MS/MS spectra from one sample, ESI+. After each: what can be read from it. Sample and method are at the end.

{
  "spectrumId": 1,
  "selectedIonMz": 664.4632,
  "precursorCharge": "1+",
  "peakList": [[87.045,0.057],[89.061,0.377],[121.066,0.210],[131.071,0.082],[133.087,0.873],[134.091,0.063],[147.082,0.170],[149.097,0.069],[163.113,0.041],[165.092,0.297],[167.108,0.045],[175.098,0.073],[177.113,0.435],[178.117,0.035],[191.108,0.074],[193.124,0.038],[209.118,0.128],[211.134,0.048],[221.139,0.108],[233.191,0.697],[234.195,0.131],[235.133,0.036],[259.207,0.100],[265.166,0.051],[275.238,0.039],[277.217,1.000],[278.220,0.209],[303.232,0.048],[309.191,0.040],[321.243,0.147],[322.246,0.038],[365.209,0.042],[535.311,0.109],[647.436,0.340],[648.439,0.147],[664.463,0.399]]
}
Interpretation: Likely formula C34H62O11 ([M+NH4]+, ion C34H66NO11+). Confidence 0.95. Eluted at 6.7 min.
Ranked candidates for C34H62O11 [M+NH4]+: 0.47 Oxtoxynol-10, CC(C)(C)CC(C)(C)c1ccc(OCCOCCOCCOCCOCCOCCOCCOCCOCCOCCO)cc1; 0.09 CCCCCCCCc1ccc(OCCOCCOCCOCCOCCOCCOCCOCCOCCOCCO)cc1; 0.03 CCCCCC(C)(C)c1ccc(OCCOCCOCCOCCOCCOCCOCCOCCOCCOCCO)cc1; 0.41 other
Peak formulas, by exact mass: 87.045 = C4H7O2+; 89.061 = C4H9O2+; 121.066 = C8H9O+; 131.071 = C6H11O3+; 133.087 = C6H13O3+; 147.082 = C10H11O+; 149.097 = C10H13O+; 163.113 = C11H15O+; 165.092 = C10H13O2+; 167.108 = C10H15O2+; 175.098 = C8H15O4+; 177.113 = C8H17O4+; 191.108 = C12H15O2+; 209.118 = C12H17O3+; 211.134 = C12H19O3+; 221.139 = C10H21O5+; 233.191 = C16H25O+; 259.207 = C18H27O+; 265.166 = C12H25O6+; 277.217 = C18H29O2+; 303.232 = C20H31O2+; 321.243 = C20H33O3+; 535.311 = C26H47O11+; 647.436 = C34H63O11+ loss of NH3; 664.463 = C34H66NO11+ precursor

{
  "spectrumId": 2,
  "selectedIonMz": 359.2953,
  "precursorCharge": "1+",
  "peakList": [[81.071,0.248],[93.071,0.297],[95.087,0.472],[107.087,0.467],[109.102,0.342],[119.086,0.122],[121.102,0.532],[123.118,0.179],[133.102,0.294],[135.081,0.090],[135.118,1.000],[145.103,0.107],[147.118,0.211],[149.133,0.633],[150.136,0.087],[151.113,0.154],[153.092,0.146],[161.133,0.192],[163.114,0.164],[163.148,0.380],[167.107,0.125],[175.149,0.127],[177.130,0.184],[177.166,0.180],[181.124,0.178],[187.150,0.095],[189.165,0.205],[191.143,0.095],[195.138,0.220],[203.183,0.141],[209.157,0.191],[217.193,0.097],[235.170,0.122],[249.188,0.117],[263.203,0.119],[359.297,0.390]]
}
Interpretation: Composition C24H39O2+; not identified further. Likely class: Steroids and steroid derivatives. Confidence 1.00. Eluted at 6.8 min.
Peak formulas, by exact mass: 81.071 = C6H9+; 93.071 = C7H9+; 95.087 = C7H11+; 107.087 = C8H11+; 109.102 = C8H13+; 119.086 = C9H11+; 121.102 = C9H13+; 123.118 = C9H15+; 133.102 = C10H13+; 135.081 = C9H11O+; 135.118 = C10H15+; 145.103 = C11H13+; 147.118 = C11H15+; 149.133 = C11H17+; 151.113 = C10H15O+; 153.092 = C9H13O2+; 161.133 = C12H17+; 163.114 = C11H15O+; 163.148 = C12H19+; 167.107 = C10H15O2+; 175.149 = C13H19+; 177.166 = C13H21+; 181.124 = C11H17O2+; 187.150 = C14H19+; 189.165 = C14H21+; 191.143 = C13H19O+; 195.138 = C12H19O2+; 235.170 = C15H23O2+; 249.188 = C16H25O2+; 263.203 = C17H27O2+ loss of C7H12; 359.297 = C24H39O2+ precursor

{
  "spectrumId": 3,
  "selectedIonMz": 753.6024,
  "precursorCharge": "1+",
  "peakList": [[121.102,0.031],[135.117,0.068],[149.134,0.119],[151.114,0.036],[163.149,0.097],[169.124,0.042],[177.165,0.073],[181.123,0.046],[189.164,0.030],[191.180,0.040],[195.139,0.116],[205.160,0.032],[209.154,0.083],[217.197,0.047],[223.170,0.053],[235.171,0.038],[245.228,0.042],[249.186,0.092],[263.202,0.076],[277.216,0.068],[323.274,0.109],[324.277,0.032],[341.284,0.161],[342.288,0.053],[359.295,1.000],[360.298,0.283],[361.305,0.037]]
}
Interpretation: Composition C48H81O6+; not identified further. Likely class: Steroids and steroid derivatives. Confidence 1.00. Eluted at 6.9 min.
Peak formulas, by exact mass: 135.117 = C10H15+; 149.134 = C11H17+; 163.149 = C12H19+; 169.124 = C10H17O2+; 177.165 = C13H21+; 181.123 = C11H17O2+; 195.139 = C12H19O2+; 209.154 = C13H21O2+; 217.197 = C16H25+; 223.170 = C14H23O2+; 245.228 = C18H29+; 249.186 = C16H25O2+; 263.202 = C17H27O2+; 277.216 = C18H29O2+; 323.274 = C24H35+; 341.284 = C24H37O+; 359.295 = C24H39O2+

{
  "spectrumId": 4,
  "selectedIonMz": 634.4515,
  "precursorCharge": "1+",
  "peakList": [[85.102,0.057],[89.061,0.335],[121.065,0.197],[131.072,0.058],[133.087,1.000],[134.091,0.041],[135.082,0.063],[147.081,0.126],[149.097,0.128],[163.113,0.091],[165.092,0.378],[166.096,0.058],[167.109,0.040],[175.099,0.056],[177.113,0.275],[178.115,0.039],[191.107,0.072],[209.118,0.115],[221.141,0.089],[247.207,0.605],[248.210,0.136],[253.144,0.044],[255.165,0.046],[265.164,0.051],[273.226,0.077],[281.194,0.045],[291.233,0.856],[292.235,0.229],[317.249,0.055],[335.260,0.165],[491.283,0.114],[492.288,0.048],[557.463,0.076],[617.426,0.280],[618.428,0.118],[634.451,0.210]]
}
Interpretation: Level 3: C33H60O10 | [M+NH4]+ | Nonoxynol-9 or isomer | CCCCCCCCCc1ccc(OCCOCCOCCOCCOCCOCCOCCOCCOCCO)cc1. Class: Benzenoids > Phenol ethers. Eluted at 7.0 min.
Peak formulas, by exact mass: 85.102 = C6H13+; 89.061 = C4H9O2+; 121.065 = C8H9O+; 131.072 = C6H11O3+; 133.087 = C6H13O3+; 135.082 = C9H11O+; 147.081 = C10H11O+; 149.097 = C10H13O+; 163.113 = C11H15O+; 165.092 = C10H13O2+; 177.113 = C8H17O4+; 191.107 = C12H15O2+; 209.118 = C12H17O3+; 221.141 = C10H21O5+; 247.207 = C17H27O+; 291.233 = C19H31O2+; 335.260 = C21H35O3+; 617.426 = C33H61O10+ loss of NH3; 634.451 = C33H64NO10+ precursor

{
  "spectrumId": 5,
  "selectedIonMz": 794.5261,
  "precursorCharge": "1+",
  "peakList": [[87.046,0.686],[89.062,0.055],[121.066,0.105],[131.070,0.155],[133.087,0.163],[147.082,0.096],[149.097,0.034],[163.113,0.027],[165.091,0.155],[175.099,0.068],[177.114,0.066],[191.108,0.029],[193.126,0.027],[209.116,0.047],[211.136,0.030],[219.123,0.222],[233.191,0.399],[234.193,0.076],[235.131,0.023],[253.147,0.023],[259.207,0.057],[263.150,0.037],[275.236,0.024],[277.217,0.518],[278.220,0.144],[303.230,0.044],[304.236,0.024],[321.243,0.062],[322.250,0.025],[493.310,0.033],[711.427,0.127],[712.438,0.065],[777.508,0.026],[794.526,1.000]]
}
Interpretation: Likely formula C40H72O14 ([M+NH4]+, ion C40H76NO14+). Confidence 0.95. Eluted at 7.1 min.
Ranked candidates for C40H72O14 [M+NH4]+: 0.28 CCCCCCCCc1ccc(OCCOCCOCCOCCOCCOCCOCCOCCOCCOCCOCCOCCOC(C)=O)cc1; 0.08 CC(=O)OCCOCCOCCOCCOCCOCCOCCOCCOCCOCCOCCOCCOc1ccc(C(C)(C)CC(C)(C)C)cc1 (in silico); 0.64 other
Peak formulas, by exact mass: 87.046 = C4H7O2+; 121.066 = C8H9O+; 131.070 = C6H11O3+; 133.087 = C6H13O3+; 147.082 = C10H11O+; 149.097 = C10H13O+; 165.091 = C10H13O2+; 177.114 = C8H17O4+; 191.108 = C12H15O2+; 219.123 = C10H19O5+; 233.191 = C16H25O+; 259.207 = C18H27O+; 263.150 = C12H23O6+; 277.217 = C18H29O2+; 321.243 = C20H33O3+; 794.526 = C40H76NO14+ precursor

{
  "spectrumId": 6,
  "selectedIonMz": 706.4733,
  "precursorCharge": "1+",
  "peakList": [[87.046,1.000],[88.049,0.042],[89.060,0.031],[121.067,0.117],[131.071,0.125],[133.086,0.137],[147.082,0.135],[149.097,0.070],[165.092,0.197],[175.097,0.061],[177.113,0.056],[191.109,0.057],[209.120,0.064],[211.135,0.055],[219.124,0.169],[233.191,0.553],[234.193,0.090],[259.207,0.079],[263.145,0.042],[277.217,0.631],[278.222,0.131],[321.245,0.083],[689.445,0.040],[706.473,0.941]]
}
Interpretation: Likely formula C36H64O12 ([M+NH4]+, ion C36H68NO12+). Confidence 0.98. Eluted at 7.2 min.
Ranked candidates for C36H64O12 [M+NH4]+: 0.20 CCCCCCCCc1ccc(OCCOCCOCCOCCOCCOCCOCCOCCOCCOCCOC(C)=O)cc1; 0.13 CC(=O)OCCOCCOCCOCCOCCOCCOCCOCCOCCOCCOc1ccc(C(C)(C)CC(C)(C)C)cc1 (in silico); 0.67 other
Peak formulas, by exact mass: 87.046 = C4H7O2+; 121.067 = C8H9O+; 131.071 = C6H11O3+; 133.086 = C6H13O3+; 147.082 = C10H11O+; 149.097 = C10H13O+; 165.092 = C10H13O2+; 175.097 = C8H15O4+; 177.113 = C8H17O4+; 191.109 = C12H15O2+; 209.120 = C12H17O3+; 211.135 = C12H19O3+; 219.124 = C10H19O5+; 233.191 = C16H25O+; 259.207 = C18H27O+; 263.145 = C19H19O+; 277.217 = C18H29O2+; 321.245 = C20H33O3+; 706.473 = C36H68NO12+ precursor

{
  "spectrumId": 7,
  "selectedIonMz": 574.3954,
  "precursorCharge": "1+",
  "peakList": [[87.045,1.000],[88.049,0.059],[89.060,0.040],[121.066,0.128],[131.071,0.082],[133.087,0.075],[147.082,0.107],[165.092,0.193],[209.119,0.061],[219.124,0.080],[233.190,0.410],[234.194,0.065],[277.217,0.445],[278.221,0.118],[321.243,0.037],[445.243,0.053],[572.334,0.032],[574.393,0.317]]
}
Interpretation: Likely formula C30H52O9 ([M+NH4]+, ion C30H56NO9+). Confidence 0.99. Eluted at 7.2 min.
Ranked candidates for C30H52O9 [M+NH4]+: 0.18 CC(=O)OCCOCCOCCOCCOCCOCCOCCOc1ccc(C(C)(C)CC(C)(C)C)cc1 (in silico); 0.17 CCCCCCCCc1ccc(OCCOCCOCCOCCOCCOCCOCCOC(C)=O)cc1; 0.04 CCCCCCCCc1ccc(OCCOCCOCCOCCOCCOCCOCCOCC=O)cc1; 0.61 other
Peak formulas, by exact mass: 87.045 = C4H7O2+; 89.060 = C4H9O2+; 121.066 = C8H9O+; 131.071 = C6H11O3+; 133.087 = C6H13O3+; 147.082 = C10H11O+; 165.092 = C10H13O2+; 209.119 = C12H17O3+; 219.124 = C10H19O5+; 233.190 = C16H25O+; 277.217 = C18H29O2+; 445.243 = C22H37O9+; 574.393 = C30H56NO9+ precursor

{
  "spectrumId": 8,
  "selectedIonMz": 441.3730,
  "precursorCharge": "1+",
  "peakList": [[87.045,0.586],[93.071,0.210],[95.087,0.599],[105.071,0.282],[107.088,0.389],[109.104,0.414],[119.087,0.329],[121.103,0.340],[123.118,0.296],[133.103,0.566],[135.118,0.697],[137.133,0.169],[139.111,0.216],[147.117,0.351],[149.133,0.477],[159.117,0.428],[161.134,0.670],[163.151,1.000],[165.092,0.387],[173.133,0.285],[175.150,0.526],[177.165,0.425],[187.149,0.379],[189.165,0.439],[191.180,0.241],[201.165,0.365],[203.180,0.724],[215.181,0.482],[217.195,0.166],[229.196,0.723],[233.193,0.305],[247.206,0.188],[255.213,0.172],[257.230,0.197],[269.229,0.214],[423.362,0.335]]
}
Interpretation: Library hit: Soyaspongenol C; C30H48O2; [M+H]+; CC1(C)C=CC2(C)CCC3(C)C(=CCC4C5(C)CCC(O)C(C)(CO)C5CCC43C)C2C1. Compound class: Lipids and lipid-like molecules / Prenol lipids. Eluted at 7.3 min.
Peak formulas, by exact mass: 93.071 = C7H9+; 95.087 = C7H11+; 105.071 = C8H9+; 119.087 = C9H11+; 121.103 = C9H13+; 123.118 = C9H15+; 133.103 = C10H13+; 135.118 = C10H15+; 137.133 = C10H17+; 147.117 = C11H15+; 149.133 = C11H17+; 159.117 = C12H15+; 161.134 = C12H17+; 173.133 = C13H17+; 175.150 = C13H19+; 177.165 = C13H21+; 187.149 = C14H19+; 189.165 = C14H21+; 191.180 = C14H23+; 201.165 = C15H21+; 203.180 = C15H23+; 215.181 = C16H23+; 217.195 = C16H25+; 229.196 = C17H25+; 233.193 = C16H25O+; 247.206 = C17H27O+; 255.213 = C19H27+; 269.229 = C20H29+; 423.362 = C30H47O+ loss of H2O

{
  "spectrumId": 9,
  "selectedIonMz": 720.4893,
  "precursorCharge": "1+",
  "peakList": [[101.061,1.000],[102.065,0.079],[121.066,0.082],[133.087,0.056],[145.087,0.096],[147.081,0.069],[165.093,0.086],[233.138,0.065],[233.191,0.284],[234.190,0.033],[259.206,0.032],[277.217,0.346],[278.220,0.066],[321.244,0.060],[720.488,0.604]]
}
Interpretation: Likely formula C37H66O12 ([M+NH4]+, ion C37H70NO12+). Confidence 0.98. Eluted at 7.4 min.
Ranked candidates for C37H66O12 [M+NH4]+: 0.16 CCCCCCCCc1ccc(OCCOCCOCCOCCOCCOCCOCCOCCOCCOCCOC(=O)CC)cc1 (in silico); 0.06 CCC(=O)OCCOCCOCCOCCOCCOCCOCCOCCOCCOCCOc1ccc(C(C)(C)CC(C)(C)C)cc1 (in silico); 0.05 CCCCCCCCc1ccc(OCCOCCOCCOCCOCCOCCOCCOCCOCCOCCC(=O)OCC)cc1; 0.73 other
Peak formulas, by exact mass: 101.061 = C5H9O2+; 121.066 = C8H9O+; 133.087 = C6H13O3+; 145.087 = C7H13O3+; 147.081 = C10H11O+; 233.191 = C16H25O+; 277.217 = C18H29O2+; 321.244 = C20H33O3+; 720.488 = C37H70NO12+ precursor

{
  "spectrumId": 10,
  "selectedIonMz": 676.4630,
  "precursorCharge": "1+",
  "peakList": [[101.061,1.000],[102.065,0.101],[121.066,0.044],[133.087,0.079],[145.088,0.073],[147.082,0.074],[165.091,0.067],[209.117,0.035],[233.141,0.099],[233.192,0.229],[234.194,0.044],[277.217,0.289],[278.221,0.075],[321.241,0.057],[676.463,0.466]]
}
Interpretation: Likely formula C35H62O11 ([M+NH4]+, ion C35H66NO11+). Likely class: Benzene and substituted derivatives. Confidence 0.99. Eluted at 7.4 min.
Ranked candidates for C35H62O11 [M+NH4]+: 0.11 CCC(=O)OCCOCCOCCOCCOCCOCCOCCOCCOCCOc1ccc(C(C)(C)CC(C)(C)C)cc1 (in silico); 0.89 other
Peak formulas, by exact mass: 101.061 = C5H9O2+; 121.066 = C8H9O+; 133.087 = C6H13O3+; 145.088 = C7H13O3+; 147.082 = C10H11O+; 165.091 = C10H13O2+; 233.141 = C11H21O5+; 233.192 = C16H25O+; 277.217 = C18H29O2+; 676.463 = C35H66NO11+ precursor

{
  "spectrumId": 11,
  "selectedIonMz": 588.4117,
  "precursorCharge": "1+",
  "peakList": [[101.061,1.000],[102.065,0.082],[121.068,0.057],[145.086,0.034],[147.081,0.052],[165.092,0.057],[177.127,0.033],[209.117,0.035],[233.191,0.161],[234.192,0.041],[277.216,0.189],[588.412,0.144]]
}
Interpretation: Likely formula C31H54O9 ([M+NH4]+, ion C31H58NO9+). Confidence 0.98. Eluted at 7.5 min.
Ranked candidates for C31H54O9 [M+NH4]+: 0.18 CCCCCCCCc1ccc(OCCOCCOCCOCCOCCOCCOCCOC(=O)CC)cc1 (in silico); 0.05 CCCCCCCCc1ccc(OCCOCCOCCOCCOCCOCCOCCC(=O)OCC)cc1; 0.03 CCC(=O)OCCOCCOCCOCCOCCOCCOCCOc1ccc(C(C)(C)CC(C)(C)C)cc1 (in silico); 0.74 other
Peak formulas, by exact mass: 101.061 = C5H9O2+; 147.081 = C10H11O+; 165.092 = C10H13O2+; 233.191 = C16H25O+; 277.216 = C18H29O2+; 588.412 = C31H58NO9+ precursor

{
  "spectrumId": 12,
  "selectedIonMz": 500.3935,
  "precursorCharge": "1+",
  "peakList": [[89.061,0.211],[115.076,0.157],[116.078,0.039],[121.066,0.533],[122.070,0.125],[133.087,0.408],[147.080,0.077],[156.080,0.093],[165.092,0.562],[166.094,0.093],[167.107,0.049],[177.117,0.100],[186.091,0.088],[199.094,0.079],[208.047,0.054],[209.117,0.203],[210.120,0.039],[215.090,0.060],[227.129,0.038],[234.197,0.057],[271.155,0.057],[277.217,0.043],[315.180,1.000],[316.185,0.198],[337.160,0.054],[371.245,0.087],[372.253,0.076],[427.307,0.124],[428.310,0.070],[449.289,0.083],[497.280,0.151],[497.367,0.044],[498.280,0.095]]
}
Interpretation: Likely formula C28H50O6 ([M+NH4]+, ion C28H54NO6+). Likely class: Benzene and substituted derivatives. Confidence 0.97. Eluted at 7.8 min.
Ranked candidates for C28H50O6 [M+NH4]+: 0.19 CC(C)(C)CC(C)(C)c1ccc(OCCOCCOCCOCCOCCOC(C)(C)C)cc1 (in silico); 0.81 other
Peak formulas, by exact mass: 115.076 = C6H11O2+; 121.066 = C8H9O+; 147.080 = C10H11O+; 165.092 = C10H13O2+; 167.107 = C10H15O2+; 271.155 = C14H23O5+; 315.180 = C16H27O6+; 371.245 = C20H35O6+; 427.307 = C24H43O6+ loss of C4H11N

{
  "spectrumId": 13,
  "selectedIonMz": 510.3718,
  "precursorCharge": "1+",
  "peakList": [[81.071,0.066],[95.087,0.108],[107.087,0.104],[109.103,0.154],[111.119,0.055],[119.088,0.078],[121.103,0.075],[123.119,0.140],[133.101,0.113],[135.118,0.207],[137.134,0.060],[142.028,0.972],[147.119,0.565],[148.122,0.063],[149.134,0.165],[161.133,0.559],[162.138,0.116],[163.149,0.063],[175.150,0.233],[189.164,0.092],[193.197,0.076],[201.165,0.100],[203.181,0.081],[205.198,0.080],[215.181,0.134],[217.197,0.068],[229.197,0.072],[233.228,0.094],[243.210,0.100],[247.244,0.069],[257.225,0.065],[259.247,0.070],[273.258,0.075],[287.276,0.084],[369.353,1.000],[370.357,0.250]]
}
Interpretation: Level 2: C29H52NO4P | [M+H]+ | CC(C)CCCC(C)C1CCC2C3CC=C4CC(OP(=O)(O)OCCN)CCC4(C)C3CCC12C. Eluted at 7.9 min.
Peak formulas, by exact mass: 81.071 = C6H9+; 95.087 = C7H11+; 107.087 = C8H11+; 109.103 = C8H13+; 111.119 = C8H15+; 123.119 = C9H15+; 133.101 = C10H13+; 135.118 = C10H15+; 137.134 = C10H17+; 142.028 = C2H9NO4P+; 147.119 = C11H15+; 149.134 = C11H17+; 161.133 = C12H17+; 163.149 = C12H19+; 175.150 = C13H19+; 189.164 = C14H21+; 201.165 = C15H21+; 203.181 = C15H23+; 215.181 = C16H23+; 217.197 = C16H25+; 229.197 = C17H25+; 233.228 = C17H29+; 243.210 = C18H27+; 247.244 = C18H31+; 273.258 = C20H33+; 287.276 = C21H35+; 369.353 = C27H45+ (*C1CCC2(C)C(=CCC3C2CCC2(C)C(C(C)CCCC(C)C)CCC32)C1)

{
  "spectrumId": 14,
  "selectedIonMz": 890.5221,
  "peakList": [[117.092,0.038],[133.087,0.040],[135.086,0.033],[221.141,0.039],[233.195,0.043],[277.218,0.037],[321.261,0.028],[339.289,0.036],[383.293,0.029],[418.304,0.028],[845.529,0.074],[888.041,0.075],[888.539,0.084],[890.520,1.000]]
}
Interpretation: No annotation. Eluted at 8.7 min.

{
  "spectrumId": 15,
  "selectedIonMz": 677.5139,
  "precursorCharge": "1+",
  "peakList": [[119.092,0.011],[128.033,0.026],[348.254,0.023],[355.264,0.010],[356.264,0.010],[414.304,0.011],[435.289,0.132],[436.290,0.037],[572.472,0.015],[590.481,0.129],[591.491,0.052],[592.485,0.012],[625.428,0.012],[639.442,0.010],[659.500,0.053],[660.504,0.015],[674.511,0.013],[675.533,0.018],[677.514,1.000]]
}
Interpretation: Likely formula C37H70N2O7 ([M+Na]+, ion C37H70N2NaO7+). Likely class: Carboxylic acids and derivatives. Confidence 0.97. Eluted at 10.0 min.
Ranked candidates for C37H70N2O7 [M+Na]+: 0.48 CC(C)CCCCCCCCCCCC(=O)OC(CCCCCCCCCCCC(C)C)CC(=O)NCC(=O)NC(CO)C(=O)O; 0.07 NAGlySer 15:0/17:0, CCCCCCCCCCCCCCC(=O)OC(CCCCCCCC)CCCCCCCC(=O)NCC(=O)NC(CO)C(=O)O; 0.05 CCCC(C)CCCCCCCCCC(CC(=O)NCC(=O)NC(CO)C(=O)O)OC(=O)CCCCCCCCCCCC(C)C; 0.40 other
Peak formulas, by exact mass: 128.033 = C3H7NNaO3+; 414.304 = C24H41NNaO3+; 435.289 = C22H40N2NaO5+; 659.500 = C37H68N2NaO6+ loss of H2O; 677.514 = C37H70N2NaO7+ precursor

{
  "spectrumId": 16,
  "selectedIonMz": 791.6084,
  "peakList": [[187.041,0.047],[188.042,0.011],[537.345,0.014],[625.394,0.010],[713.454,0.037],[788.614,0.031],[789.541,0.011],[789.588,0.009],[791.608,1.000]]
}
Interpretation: No confident match or formula. Eluted at 10.7 min.

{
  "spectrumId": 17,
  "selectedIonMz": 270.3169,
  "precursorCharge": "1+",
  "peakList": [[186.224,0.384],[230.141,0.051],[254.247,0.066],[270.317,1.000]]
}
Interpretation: Composition C18H40N+; not identified further. Confidence 0.95. Eluted at 12.1 min.
Peak formulas, by exact mass: 186.224 = C12H28N+ loss of C6H12; 270.317 = C18H40N+ precursor

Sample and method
Species: Homo sapiens
Instrument: maXis
Preparation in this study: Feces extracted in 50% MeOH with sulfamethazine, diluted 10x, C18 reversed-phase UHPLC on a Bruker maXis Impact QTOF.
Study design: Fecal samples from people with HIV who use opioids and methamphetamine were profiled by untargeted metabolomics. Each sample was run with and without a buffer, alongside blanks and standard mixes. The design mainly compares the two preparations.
Extract: 50% methanol
Clinical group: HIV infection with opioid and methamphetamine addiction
Method: C18 RP-UHPLC, Bruker maXis Impact
Treatment: with buffer
Material: feces
Data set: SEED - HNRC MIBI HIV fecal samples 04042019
Keywords: CMI, SEED, HIV, fecal, Human
